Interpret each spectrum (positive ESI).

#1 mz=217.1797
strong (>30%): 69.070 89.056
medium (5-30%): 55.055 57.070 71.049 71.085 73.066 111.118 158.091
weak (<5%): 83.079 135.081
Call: Ion C12H25O3+, likely [M+H]+ of C12H24O3; structure open. Retention time: 24.9 min.
Ranked candidates for C12H24O3 [M+H]+: CC(C)C(=O)OCC(C)(C)C(O)C(C)C: 0.28 | (1-hydroxy-2,2,4-trimethylpentan-3-yl) 2-methylpropanoate, CC(C)C(=O)OC(C(C)C)C(C)(C)CO: 0.07 | 3-hydroxy-2,4,4-trimethylpentyl 2-methylpropanoate, CC(C)C(=O)OCC(C)C(O)C(C)(C)C: 0.03 | CC(C)C(=O)OC(C(C)CO)C(C)(C)C: 0.03 | something else: 0.59
Assigned peaks: 111.118: C8H15+ | 73.066: C4H9O+ | 71.085: C5H11+ | 71.049: C4H7O+ | 69.070: C5H9+ | 57.070: C4H9+ | 55.055: C4H7+

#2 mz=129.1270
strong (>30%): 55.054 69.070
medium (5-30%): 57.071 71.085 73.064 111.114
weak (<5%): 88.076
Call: The ion is C8H17O+. Retention time: 25.0 min.
Assigned peaks: 73.064: C4H9O+ loss of C4H8 | 71.085: C5H11+ loss of C3H6O | 69.070: C5H9+ loss of C3H8O | 57.071: C4H9+ loss of C4H8O | 55.054: C4H7+ loss of C4H10O

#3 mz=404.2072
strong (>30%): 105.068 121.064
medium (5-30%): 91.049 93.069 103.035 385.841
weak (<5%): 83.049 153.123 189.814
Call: Ion C22H30NO6+, likely [M+NH4]+ of C22H26O6; structure open. Retention time: 24.2 min.
Ranked candidates for C22H26O6 [M+NH4]+: Cc1ccc(C2OC3COC(c4ccc(C)cc4)OC3C(C(O)CO)O2)cc1: 0.43 | Cc1ccc(C2OCC(C(O)C(O)C3COC(c4ccc(C)cc4)O3)O2)cc1: 0.09 | Cc1ccccc1C1OC2COC(c3ccccc3C)OC2C(C(O)CO)O1: 0.04 | Cc1ccc(C2OCC(C3OC(c4ccc(C)cc4)OC3C(O)CO)O2)cc1: 0.03 | something else: 0.41
Assigned peaks: 121.064: C8H9O+ | 105.068: C8H9+ | 93.069: C7H9+

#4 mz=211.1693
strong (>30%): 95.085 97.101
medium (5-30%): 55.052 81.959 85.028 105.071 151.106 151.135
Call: Ion C13H23O2+, likely [M+H]+ of C13H22O2; structure open. Retention time: 22.5 min.
Ranked candidates for C13H22O2 [M+H]+: Bornyl propanoate, CCC(=O)OC1CC2CCC1(C)C2(C)C: 0.18 | 1-(4,6,6-trimethylcyclohex-3-en-1-yl)ethyl acetate, CC(=O)OC(C)C1CC=C(C)CC1(C)C: 0.04 | something else: 0.78
Assigned peaks: 105.071: C8H9+ | 97.101: C7H13+ | 95.085: C7H11+ | 85.028: C4H5O2+

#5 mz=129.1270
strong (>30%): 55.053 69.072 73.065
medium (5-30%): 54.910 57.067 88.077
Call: The ion is C8H17O+. Retention time: 25.0 min.
Assigned peaks: 73.065: C4H9O+ loss of C4H8 | 69.072: C5H9+ loss of C3H8O | 55.053: C4H7+ loss of C4H10O

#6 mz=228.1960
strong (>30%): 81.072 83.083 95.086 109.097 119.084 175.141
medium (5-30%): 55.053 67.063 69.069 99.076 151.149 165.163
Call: The ion is C13H26NO2+. Retention time: 22.7 min.
Assigned peaks: 165.163: C12H21+ loss of CH5NO2 | 151.149: C11H19+ loss of C2H7NO2 | 119.084: C9H11+ | 95.086: C7H11+ | 69.069: C5H9+ | 55.053: C4H7+

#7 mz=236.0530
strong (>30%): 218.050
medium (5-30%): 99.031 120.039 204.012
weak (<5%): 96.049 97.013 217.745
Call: Unknown. Retention time: 22.8 min.

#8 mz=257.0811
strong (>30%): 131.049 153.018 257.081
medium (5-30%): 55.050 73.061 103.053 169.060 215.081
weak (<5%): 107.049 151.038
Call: [M+H]+ of Pinocembrin (C15H12O4); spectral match. O=C1CC(c2ccccc2)Oc2cc(O)cc(O)c21 Stereochemistry is not determined. Belongs to Phenylpropanoids and polyketides / Flavonoids. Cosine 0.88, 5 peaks. Retention time: 23.4 min.
Assigned peaks: 257.081: precursor | 153.018: C7H5O4+ | 151.038: C8H7O3+ | 131.049: C9H7O+ | 107.049: C7H7O+ | 103.053: C8H7+

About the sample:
Species: Streptomyces sp.
Acquired on: 6530A Q-TOF LC/MS
Preparation in this study: Bacterial extracts at 300 ng/uL, 2 uL injection, reverse phase C18 LC, positive electrospray ionization on an Agilent 6530A Q-TOF.
Latitude and longitude as deposited: 18.06 N, 89.48 W
Project: Mexican Actinobacterial Isolates
